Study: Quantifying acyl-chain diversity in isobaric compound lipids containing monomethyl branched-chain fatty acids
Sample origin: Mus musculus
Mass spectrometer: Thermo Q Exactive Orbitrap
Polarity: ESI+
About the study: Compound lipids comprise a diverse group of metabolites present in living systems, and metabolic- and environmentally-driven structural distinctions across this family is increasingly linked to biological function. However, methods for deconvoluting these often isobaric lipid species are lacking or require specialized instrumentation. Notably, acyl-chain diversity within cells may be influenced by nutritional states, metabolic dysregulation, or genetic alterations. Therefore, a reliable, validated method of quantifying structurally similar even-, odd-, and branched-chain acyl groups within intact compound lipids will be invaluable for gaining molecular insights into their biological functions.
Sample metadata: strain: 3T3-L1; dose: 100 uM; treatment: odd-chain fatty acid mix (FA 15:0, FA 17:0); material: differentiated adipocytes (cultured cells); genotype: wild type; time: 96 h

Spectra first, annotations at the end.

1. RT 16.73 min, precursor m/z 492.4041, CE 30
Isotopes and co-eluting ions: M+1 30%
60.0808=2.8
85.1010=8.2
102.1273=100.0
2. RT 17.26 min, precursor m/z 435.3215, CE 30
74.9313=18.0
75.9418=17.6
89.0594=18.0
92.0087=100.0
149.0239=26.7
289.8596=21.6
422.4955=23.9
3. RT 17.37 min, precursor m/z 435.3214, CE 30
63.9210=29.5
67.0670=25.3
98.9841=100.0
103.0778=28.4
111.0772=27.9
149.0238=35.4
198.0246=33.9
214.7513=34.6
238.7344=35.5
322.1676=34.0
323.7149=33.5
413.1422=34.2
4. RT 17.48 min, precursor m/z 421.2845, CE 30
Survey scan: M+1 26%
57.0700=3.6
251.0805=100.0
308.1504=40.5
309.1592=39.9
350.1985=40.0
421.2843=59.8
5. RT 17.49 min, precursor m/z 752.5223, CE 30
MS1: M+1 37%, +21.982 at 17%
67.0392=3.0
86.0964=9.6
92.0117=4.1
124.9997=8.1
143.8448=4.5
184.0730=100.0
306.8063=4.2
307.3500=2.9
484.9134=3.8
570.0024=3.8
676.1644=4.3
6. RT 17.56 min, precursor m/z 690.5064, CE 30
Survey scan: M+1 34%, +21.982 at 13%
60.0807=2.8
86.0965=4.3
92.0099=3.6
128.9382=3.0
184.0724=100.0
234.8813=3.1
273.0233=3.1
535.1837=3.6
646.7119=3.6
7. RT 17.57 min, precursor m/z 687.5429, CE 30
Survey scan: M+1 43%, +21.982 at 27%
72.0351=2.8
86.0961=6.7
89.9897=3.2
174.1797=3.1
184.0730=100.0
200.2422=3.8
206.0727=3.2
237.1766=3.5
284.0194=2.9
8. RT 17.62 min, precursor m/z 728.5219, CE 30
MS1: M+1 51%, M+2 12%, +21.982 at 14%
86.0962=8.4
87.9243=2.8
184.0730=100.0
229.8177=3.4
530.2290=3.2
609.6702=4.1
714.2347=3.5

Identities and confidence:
1 (492.4041): Best ion formula, uncertain: C30H54NO4+. (p = 0.81)
2 (435.3215): Unassigned.
3 (435.3214): No confident match or formula.
4 (421.2845): Ion C27H37N2O2+, likely [M+H]+ of C27H36N2O2; structure open. Likely class: Anthracenes.
Candidates for C27H36N2O2 [M+H]+, with the chance of each: CCCCCCCCNc1ccc(NCCCCC)c2c1C(=O)c1ccccc1C2=O (in silico) 0.07 | 1-(2-ethylhexylamino)-4-(pentylamino)anthracene-9,10-dione, CCCCCNc1ccc(NCC(CC)CCCC)c2c1C(=O)c1ccccc1C2=O 0.03 | something else 0.90
5 (752.5223): phosphatidylcholine; PC 34:5; C42H74NO8P; [M+H]+. Only the total of carbons and double bonds is known.
6 (690.5064): Main product ions: 184.0724 C5H15NO4P+, 86.0965 C5H12N+. Fragments are those of a phosphatidylcholine. Mass fits PC 29:1, C37H72NO8P, as [M+H]+.
7 (687.5429): SM 33:2;O2, C38H75N2O6P, [M+H]+; sphingomyelin by its class-specific fragments.
8 (728.5219): PC 32:3, C40H74NO8P, [M+H]+; phosphatidylcholine by its class-specific fragments.
